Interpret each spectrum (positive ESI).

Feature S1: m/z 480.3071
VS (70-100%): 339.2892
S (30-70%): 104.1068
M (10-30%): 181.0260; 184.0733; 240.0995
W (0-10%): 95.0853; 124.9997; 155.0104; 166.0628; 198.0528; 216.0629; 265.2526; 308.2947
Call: Ion formula C23H47NO7P+; adduct and structure open. RT 7.9 min.
Fragment ions: m/z 104.1068 C5H14NO+; m/z 155.0104 C3H8O5P+; m/z 181.0260 C5H10O5P+; m/z 184.0733 C5H15NO4P+; m/z 240.0995 C8H19NO5P+; m/z 308.2947 C20H38NO+ (C3H9O6P lost); m/z 339.2892 C21H39O3+ (C2H8NO4P lost)

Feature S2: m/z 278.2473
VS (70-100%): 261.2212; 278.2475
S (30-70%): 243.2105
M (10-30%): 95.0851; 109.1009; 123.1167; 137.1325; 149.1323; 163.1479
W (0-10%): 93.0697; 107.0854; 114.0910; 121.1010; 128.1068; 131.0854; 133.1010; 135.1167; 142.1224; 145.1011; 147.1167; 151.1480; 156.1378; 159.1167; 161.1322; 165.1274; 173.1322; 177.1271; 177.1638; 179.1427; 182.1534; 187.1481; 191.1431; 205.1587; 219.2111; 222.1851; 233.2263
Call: Ion formula C18H32NO+; adduct and structure open. RT 7.5 min.
Fragment ions: m/z 95.0851 C7H11+ (C11H21NO lost); m/z 107.0854 C8H11+ (C10H21NO lost); m/z 109.1009 C8H13+ (C10H19NO lost); m/z 121.1010 C9H13+ (C9H19NO lost); m/z 123.1167 C9H15+ (C9H17NO lost); m/z 135.1167 C10H15+ (C8H17NO lost); m/z 137.1325 C10H17+ (C8H15NO lost); m/z 142.1224 C8H16NO+ (C10H16 lost); m/z 147.1167 C11H15+ (C7H17NO lost); m/z 149.1323 C11H17+ (C7H15NO lost); m/z 151.1480 C11H19+ (C7H13NO lost); m/z 156.1378 C9H18NO+ (C9H14 lost); m/z 161.1322 C12H17+ (C6H15NO lost); m/z 163.1479 C12H19+ (C6H13NO lost); m/z 177.1638 C13H21+ (C5H11NO lost); m/z 233.2263 C17H29+ (CH3NO lost); m/z 243.2105 C18H27+ (H2O + NH3 lost); m/z 261.2212 C18H29O+ (NH3 lost); m/z 278.2475 C18H32NO+ precursor

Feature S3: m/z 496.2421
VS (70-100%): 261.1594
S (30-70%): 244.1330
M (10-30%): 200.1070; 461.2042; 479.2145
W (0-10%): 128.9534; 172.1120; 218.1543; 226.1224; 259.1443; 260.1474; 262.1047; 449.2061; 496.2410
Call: [M+H]+ of Silodosin (C25H32F3N3O4); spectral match. CC(Cc1cc2c(c(C(N)=O)c1)N(CCCO)CC2)NCCOc1ccccc1OCC(F)(F)F. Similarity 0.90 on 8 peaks. RT 3.1 min.
Fragment ions: m/z 172.1120 C12H14N+; m/z 200.1070 C13H14NO+; m/z 226.1224 C15H16NO+; m/z 244.1330 C15H18NO2+; m/z 261.1594 C15H21N2O2+ (piece *C(C)Cc1cc2c(c(C(N)=O)c1)N(CCCO)CC2); m/z 262.1047 C12H15F3NO2+ (piece *C(C)NCCOc1ccccc1OCC(F)(F)F); m/z 461.2042 C25H28F3N2O3+ (H2O + NH3 lost); m/z 479.2145 C25H30F3N2O4+ (NH3 lost); m/z 496.2410 C25H33F3N3O4+ precursor

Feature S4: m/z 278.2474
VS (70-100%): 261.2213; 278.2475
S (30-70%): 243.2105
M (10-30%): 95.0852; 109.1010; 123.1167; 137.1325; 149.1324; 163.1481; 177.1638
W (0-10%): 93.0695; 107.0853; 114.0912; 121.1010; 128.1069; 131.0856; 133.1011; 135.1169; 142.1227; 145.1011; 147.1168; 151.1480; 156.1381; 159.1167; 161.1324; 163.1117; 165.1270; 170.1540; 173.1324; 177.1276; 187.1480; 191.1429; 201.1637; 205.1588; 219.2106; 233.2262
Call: Ion formula C18H32NO+; adduct and structure open. RT 5.1 min.
Fragment ions: m/z 95.0852 C7H11+ (C11H21NO lost); m/z 107.0853 C8H11+ (C10H21NO lost); m/z 109.1010 C8H13+ (C10H19NO lost); m/z 121.1010 C9H13+ (C9H19NO lost); m/z 123.1167 C9H15+ (C9H17NO lost); m/z 128.1069 C7H14NO+ (C11H18 lost); m/z 131.0856 C10H11+ (C8H21NO lost); m/z 133.1011 C10H13+ (C8H19NO lost); m/z 135.1169 C10H15+ (C8H17NO lost); m/z 137.1325 C10H17+ (C8H15NO lost); m/z 145.1011 C11H13+ (C7H19NO lost); m/z 147.1168 C11H15+ (C7H17NO lost); m/z 149.1324 C11H17+ (C7H15NO lost); m/z 151.1480 C11H19+ (C7H13NO lost); m/z 156.1381 C9H18NO+ (C9H14 lost); m/z 161.1324 C12H17+ (C6H15NO lost); m/z 163.1481 C12H19+ (C6H13NO lost); m/z 177.1638 C13H21+ (C5H11NO lost); m/z 219.2106 C16H27+ (C2H5NO lost); m/z 233.2262 C17H29+ (CH3NO lost); m/z 243.2105 C18H27+ (H2O + NH3 lost); m/z 261.2213 C18H29O+ (NH3 lost); m/z 278.2475 C18H32NO+ precursor

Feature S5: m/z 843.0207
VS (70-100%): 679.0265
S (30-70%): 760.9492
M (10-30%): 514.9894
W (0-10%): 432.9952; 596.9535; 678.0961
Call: Unassigned. RT 2.6 min.

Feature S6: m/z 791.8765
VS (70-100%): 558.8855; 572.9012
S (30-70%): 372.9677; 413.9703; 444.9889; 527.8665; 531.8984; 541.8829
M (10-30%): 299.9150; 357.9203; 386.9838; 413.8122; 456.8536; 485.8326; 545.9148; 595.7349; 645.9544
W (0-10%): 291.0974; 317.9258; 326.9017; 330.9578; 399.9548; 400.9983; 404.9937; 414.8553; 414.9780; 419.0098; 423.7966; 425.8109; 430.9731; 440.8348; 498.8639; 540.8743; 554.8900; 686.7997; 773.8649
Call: [M+H]+ of iopromide (C18H24I3N3O8); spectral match. COCC(=O)Nc1c(I)c(C(=O)NCC(O)CO)c(I)c(C(=O)N(C)CC(O)CO)c1I. RT 2.4 min.

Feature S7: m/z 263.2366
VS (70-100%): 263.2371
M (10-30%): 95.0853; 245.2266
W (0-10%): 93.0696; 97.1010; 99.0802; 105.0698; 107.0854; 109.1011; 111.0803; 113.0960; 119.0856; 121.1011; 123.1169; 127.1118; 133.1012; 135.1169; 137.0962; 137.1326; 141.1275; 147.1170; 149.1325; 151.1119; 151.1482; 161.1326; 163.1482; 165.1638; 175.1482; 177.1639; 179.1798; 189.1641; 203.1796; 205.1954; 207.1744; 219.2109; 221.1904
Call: Ion formula C18H31O+; adduct and structure open. RT 8.7 min.
Fragment ions: m/z 93.0696 C7H9+ (C11H22O lost); m/z 95.0853 C7H11+ (C11H20O lost); m/z 97.1010 C7H13+ (C11H18O lost); m/z 99.0802 C6H11O+ (C12H20 lost); m/z 107.0854 C8H11+ (C10H20O lost); m/z 109.1011 C8H13+ (C10H18O lost); m/z 113.0960 C7H13O+ (C11H18 lost); m/z 119.0856 C9H11+ (C9H20O lost); m/z 121.1011 C9H13+ (C9H18O lost); m/z 123.1169 C9H15+ (C9H16O lost); m/z 133.1012 C10H13+ (C8H18O lost); m/z 135.1169 C10H15+ (C8H16O lost); m/z 137.1326 C10H17+ (C8H14O lost); m/z 147.1170 C11H15+ (C7H16O lost); m/z 149.1325 C11H17+ (C7H14O lost); m/z 151.1482 C11H19+ (C7H12O lost); m/z 161.1326 C12H17+ (C6H14O lost); m/z 163.1482 C12H19+ (C6H12O lost); m/z 165.1638 C12H21+ (C6H10O lost); m/z 175.1482 C13H19+ (C5H12O lost); m/z 177.1639 C13H21+ (C5H10O lost); m/z 179.1798 C13H23+ (C5H8O lost); m/z 189.1641 C14H21+ (C4H10O lost); m/z 245.2266 C18H29+ (H2O lost); m/z 263.2371 C18H31O+ precursor

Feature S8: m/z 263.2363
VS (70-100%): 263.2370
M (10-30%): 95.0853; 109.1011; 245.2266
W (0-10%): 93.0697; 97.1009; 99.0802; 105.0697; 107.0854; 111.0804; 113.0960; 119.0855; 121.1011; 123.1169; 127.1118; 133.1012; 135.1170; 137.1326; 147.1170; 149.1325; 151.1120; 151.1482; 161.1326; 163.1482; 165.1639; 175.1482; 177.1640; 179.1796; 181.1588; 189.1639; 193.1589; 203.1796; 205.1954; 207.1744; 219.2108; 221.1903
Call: Ion formula C18H31O+; adduct and structure open. Class: Fatty Acyls. Possibly formed in the source. RT 8.1 min.
Fragment ions: m/z 93.0697 C7H9+ (C11H22O lost); m/z 95.0853 C7H11+ (C11H20O lost); m/z 97.1009 C7H13+ (C11H18O lost); m/z 99.0802 C6H11O+ (C12H20 lost); m/z 105.0697 C8H9+ (C10H22O lost); m/z 107.0854 C8H11+ (C10H20O lost); m/z 109.1011 C8H13+ (C10H18O lost); m/z 113.0960 C7H13O+ (C11H18 lost); m/z 119.0855 C9H11+ (C9H20O lost); m/z 121.1011 C9H13+ (C9H18O lost); m/z 123.1169 C9H15+ (C9H16O lost); m/z 133.1012 C10H13+ (C8H18O lost); m/z 135.1170 C10H15+ (C8H16O lost); m/z 137.1326 C10H17+ (C8H14O lost); m/z 147.1170 C11H15+ (C7H16O lost); m/z 149.1325 C11H17+ (C7H14O lost); m/z 151.1482 C11H19+ (C7H12O lost); m/z 161.1326 C12H17+ (C6H14O lost); m/z 163.1482 C12H19+ (C6H12O lost); m/z 165.1639 C12H21+ (C6H10O lost); m/z 175.1482 C13H19+ (C5H12O lost); m/z 177.1640 C13H21+ (C5H10O lost); m/z 179.1796 C13H23+ (C5H8O lost); m/z 189.1639 C14H21+ (C4H10O lost); m/z 207.1744 C14H23O+ (C4H8 lost); m/z 245.2266 C18H29+ (H2O lost); m/z 263.2370 C18H31O+ precursor

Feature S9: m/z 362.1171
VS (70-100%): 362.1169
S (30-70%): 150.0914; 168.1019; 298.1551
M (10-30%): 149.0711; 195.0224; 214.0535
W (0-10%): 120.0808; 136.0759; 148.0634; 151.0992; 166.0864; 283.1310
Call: [M+H]+ of C17H19N3O4S. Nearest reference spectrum Omeprazole sulfone, O(C)c1ccc2[nH]c(S(=O)(=O)Cc3ncc(C)c(OC)c3C)nc2c1; the fit is partial, so an isomer is as likely. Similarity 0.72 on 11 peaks. RT 2.9 min.
Fragment ions: m/z 120.0808 C8H10N+; m/z 136.0759 C8H10NO+; m/z 149.0711 C8H9N2O+; m/z 150.0914 C9H12NO+; m/z 151.0992 C9H13NO+•; m/z 166.0864 C9H12NO2+ (C8H8N2O2S lost); m/z 168.1019 C9H14NO2+ (C8H6N2O2S lost); m/z 214.0535 C9H12NO3S+ (C8H8N2O lost); m/z 298.1551 C17H20N3O2+ (O2S lost); m/z 362.1169 C17H20N3O4S+ precursor

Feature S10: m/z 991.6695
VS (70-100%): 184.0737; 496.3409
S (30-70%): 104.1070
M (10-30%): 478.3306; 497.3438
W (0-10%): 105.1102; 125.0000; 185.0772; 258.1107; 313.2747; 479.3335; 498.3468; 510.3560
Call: Ion formula C48H101N2O14P2+; adduct and structure open. RT 7.4 min.
Fragment ions: m/z 104.1070 C5H14NO+; m/z 184.0737 C5H15NO4P+; m/z 478.3306 C31H44NO3+

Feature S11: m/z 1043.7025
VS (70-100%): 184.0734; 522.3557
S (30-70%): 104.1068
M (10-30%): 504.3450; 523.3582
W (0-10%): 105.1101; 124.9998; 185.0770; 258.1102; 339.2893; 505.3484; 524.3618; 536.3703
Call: Ion formula C52H105N2O14P2+; adduct and structure open. RT 7.7 min.
Fragment ions: m/z 104.1068 C5H14NO+; m/z 184.0734 C5H15NO4P+

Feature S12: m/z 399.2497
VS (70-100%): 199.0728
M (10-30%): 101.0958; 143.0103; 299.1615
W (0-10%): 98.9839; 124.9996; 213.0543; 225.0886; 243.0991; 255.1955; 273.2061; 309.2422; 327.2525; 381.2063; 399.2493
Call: Formula C18H39O7P, ion [M+H]+. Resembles Tri(butoxyethyl)phosphate (C(CC)COCCOP(=O)(OCCOCCCC)OCCOCCCC) but not peak for peak; possibly an isomer. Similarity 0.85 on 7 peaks. RT 5.9 min.
Fragment ions: m/z 98.9839 H4O4P+; m/z 101.0958 C6H13O+; m/z 124.9996 C2H6O4P+; m/z 143.0103 C2H8O5P+; m/z 199.0728 C6H16O5P+; m/z 225.0886 C8H18O5P+ (C10H22O2 lost); m/z 243.0991 C8H20O6P+ (C10H20O lost); m/z 299.1615 C12H28O6P+ (C6H12O lost); m/z 399.2493 C18H40O7P+ precursor

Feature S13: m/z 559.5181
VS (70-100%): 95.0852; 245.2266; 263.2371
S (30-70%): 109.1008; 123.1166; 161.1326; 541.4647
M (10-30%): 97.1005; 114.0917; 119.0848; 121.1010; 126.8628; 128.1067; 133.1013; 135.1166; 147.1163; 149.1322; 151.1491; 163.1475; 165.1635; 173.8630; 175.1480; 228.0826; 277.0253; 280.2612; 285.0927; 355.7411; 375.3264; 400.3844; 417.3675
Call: Ion formula C36H67N2O2+; adduct and structure open. RT 8.1 min.
Fragment ions: m/z 95.0852 C7H11+; m/z 97.1005 C7H13+; m/z 109.1008 C8H13+; m/z 114.0917 C6H12NO+; m/z 119.0848 C9H11+; m/z 121.1010 C9H13+; m/z 123.1166 C9H15+; m/z 128.1067 C7H14NO+; m/z 133.1013 C10H13+; m/z 135.1166 C10H15+; m/z 147.1163 C11H15+; m/z 149.1322 C11H17+; m/z 161.1326 C12H17+; m/z 163.1475 C12H19+; m/z 165.1635 C12H21+; m/z 175.1480 C13H19+; m/z 245.2266 C18H29+; m/z 263.2371 C18H31O+; m/z 375.3264 C25H43O2+ (C11H24N2 lost)

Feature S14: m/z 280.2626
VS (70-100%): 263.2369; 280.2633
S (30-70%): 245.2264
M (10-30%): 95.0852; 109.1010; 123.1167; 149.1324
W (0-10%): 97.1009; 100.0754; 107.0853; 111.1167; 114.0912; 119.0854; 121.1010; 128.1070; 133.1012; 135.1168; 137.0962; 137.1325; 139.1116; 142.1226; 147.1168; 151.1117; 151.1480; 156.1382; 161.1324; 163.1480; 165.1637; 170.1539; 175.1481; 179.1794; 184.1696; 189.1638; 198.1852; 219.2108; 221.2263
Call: Ion formula C18H34NO+; adduct and structure open. RT 5.9 min.
Fragment ions: m/z 95.0852 C7H11+ (C11H23NO lost); m/z 97.1009 C7H13+ (C11H21NO lost); m/z 100.0754 C5H10NO+ (C13H24 lost); m/z 107.0853 C8H11+ (C10H23NO lost); m/z 109.1010 C8H13+ (C10H21NO lost); m/z 111.1167 C8H15+ (C10H19NO lost); m/z 114.0912 C6H12NO+ (C12H22 lost); m/z 119.0854 C9H11+ (C9H23NO lost); m/z 121.1010 C9H13+ (C9H21NO lost); m/z 123.1167 C9H15+ (C9H19NO lost); m/z 128.1070 C7H14NO+ (C11H20 lost); m/z 133.1012 C10H13+ (C8H21NO lost); m/z 135.1168 C10H15+ (C8H19NO lost); m/z 137.0962 C9H13O+ (C9H21N lost); m/z 137.1325 C10H17+ (C8H17NO lost); m/z 142.1226 C8H16NO+ (C10H18 lost); m/z 147.1168 C11H15+ (C7H19NO lost); m/z 149.1324 C11H17+ (C7H17NO lost); m/z 151.1117 C10H15O+ (C8H19N lost); m/z 151.1480 C11H19+ (C7H15NO lost); m/z 156.1382 C9H18NO+ (C9H16 lost); m/z 163.1480 C12H19+ (C6H15NO lost); m/z 165.1637 C12H21+ (C6H13NO lost); m/z 170.1539 C10H20NO+ (C8H14 lost); m/z 179.1794 C13H23+ (C5H11NO lost); m/z 184.1696 C11H22NO+ (C7H12 lost); m/z 198.1852 C12H24NO+ (C6H10 lost); m/z 219.2108 C16H27+ (C2H7NO lost); m/z 221.2263 C16H29+ (C2H5NO lost); m/z 245.2264 C18H29+ (H2O + NH3 lost); m/z 263.2369 C18H31O+ (NH3 lost); m/z 280.2633 C18H34NO+ precursor

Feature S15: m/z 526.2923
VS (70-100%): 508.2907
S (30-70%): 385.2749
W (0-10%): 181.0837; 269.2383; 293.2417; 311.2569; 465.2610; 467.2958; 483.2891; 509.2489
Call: Level 3: LPE 22:6 | C27H44NO7P | [M+H]+. RT 6.6 min.

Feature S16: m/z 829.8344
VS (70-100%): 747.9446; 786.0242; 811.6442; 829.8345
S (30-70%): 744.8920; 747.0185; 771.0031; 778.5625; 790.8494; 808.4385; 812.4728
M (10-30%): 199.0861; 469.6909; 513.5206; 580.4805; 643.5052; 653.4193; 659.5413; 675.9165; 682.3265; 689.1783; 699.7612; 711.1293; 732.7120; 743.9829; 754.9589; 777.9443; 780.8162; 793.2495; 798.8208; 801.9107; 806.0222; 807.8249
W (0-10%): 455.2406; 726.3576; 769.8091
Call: No confident match or formula. RT 2.8 min.

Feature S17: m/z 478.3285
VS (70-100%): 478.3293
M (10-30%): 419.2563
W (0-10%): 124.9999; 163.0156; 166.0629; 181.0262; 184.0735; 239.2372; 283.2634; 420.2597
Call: Ion formula C24H49NO6P+; adduct and structure open. RT 7.5 min.
Fragment ions: m/z 124.9999 C2H6O4P+; m/z 163.0156 C5H8O4P+; m/z 181.0262 C5H10O5P+; m/z 184.0735 C5H15NO4P+; m/z 419.2563 C21H40O6P+ (C3H9N lost); m/z 478.3293 C24H49NO6P+ precursor

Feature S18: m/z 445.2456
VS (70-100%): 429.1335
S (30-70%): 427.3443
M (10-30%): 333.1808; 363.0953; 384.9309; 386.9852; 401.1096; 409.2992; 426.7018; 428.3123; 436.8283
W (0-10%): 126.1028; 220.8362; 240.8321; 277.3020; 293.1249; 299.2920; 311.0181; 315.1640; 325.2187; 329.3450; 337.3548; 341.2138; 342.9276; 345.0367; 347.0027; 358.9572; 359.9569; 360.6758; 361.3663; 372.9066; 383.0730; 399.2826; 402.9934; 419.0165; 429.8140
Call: Not annotated. RT 4.4 min.

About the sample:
Sample origin: Homo sapiens
Method: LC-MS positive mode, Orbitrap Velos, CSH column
Extract: modified Folch chloroform/methanol
Material: plasma
Project: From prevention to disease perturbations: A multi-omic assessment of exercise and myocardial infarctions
